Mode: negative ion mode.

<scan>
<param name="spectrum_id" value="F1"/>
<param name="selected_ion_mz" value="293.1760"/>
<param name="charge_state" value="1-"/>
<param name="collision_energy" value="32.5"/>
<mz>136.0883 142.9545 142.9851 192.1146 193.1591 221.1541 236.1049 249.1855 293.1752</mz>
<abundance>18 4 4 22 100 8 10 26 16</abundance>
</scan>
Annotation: Composition C17H25O4-; not identified further. Confidence 0.99. Elutes at 77 s.
Peak formulas, by exact mass: m/z 293.1752 precursor; m/z 249.1855 C16H25O2- loss of CO2; m/z 221.1541 C14H21O2- loss of C3H4O2; m/z 193.1591 C13H21O-; m/z 192.1146 C12H16O2-•; m/z 136.0883 C9H12O-•

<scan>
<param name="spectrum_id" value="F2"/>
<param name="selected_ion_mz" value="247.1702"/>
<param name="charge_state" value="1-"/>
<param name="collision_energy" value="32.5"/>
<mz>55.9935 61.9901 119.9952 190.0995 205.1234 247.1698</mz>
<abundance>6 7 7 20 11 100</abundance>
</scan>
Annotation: Composition C16H23O2-; not identified further. Confidence 0.96. Elutes at 83 s.
Peak formulas, by exact mass: m/z 247.1698 precursor; m/z 205.1234 C13H17O2- loss of C3H6; m/z 190.0995 C12H14O2-•

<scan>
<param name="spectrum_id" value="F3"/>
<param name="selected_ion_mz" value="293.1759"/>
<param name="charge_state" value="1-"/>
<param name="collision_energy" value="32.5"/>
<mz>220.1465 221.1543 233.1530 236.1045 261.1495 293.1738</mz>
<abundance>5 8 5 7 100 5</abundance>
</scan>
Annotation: Composition C17H25O4-; not identified further. Confidence 1.00. Elutes at 106 s.
Peak formulas, by exact mass: m/z 293.1738 precursor; m/z 261.1495 C16H21O3- loss of CH4O; m/z 233.1530 C15H21O2- loss of C2H4O2; m/z 221.1543 C14H21O2- loss of C3H4O2

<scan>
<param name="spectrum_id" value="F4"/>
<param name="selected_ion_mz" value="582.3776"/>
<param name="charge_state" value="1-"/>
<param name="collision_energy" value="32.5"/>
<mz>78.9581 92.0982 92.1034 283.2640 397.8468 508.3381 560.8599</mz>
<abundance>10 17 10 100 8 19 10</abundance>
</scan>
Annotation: Composition C28H57NO9P-; not identified further. Class: Glycerophospholipids. Confidence 0.98. Elutes at 161 s.
Peak formulas, by exact mass: m/z 508.3381 C25H51NO7P- loss of C3H6O2; m/z 283.2640 C18H35O2-; m/z 78.9581 O3P-

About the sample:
Organism: Homo sapiens
MS platform: Thermo Q Exactive Orbitrap
Preparation in this study: 10 million reticulocytes extracted in cold MeOH:MeCN:H2O (5:3:2); UHPLC-MS on Thermo Q Exactive, positive and negative polarity, metabolomics and lipidomics; LipidSearch for lipids.
Study design: Human CD34+ derived erythroid cells were CRISPR edited to delete GLUT1 (SLC2A1) or given a non-targeting guide, then differentiated into reticulocytes. Metabolomics and lipidomics were run to find metabolic changes from GLUT1 absence.
Material: cultured CD34+-derived reticulocytes
Extract: MeOH:MeCN:H2O (5:3:2)
Method: lipidomics, negative mode
Data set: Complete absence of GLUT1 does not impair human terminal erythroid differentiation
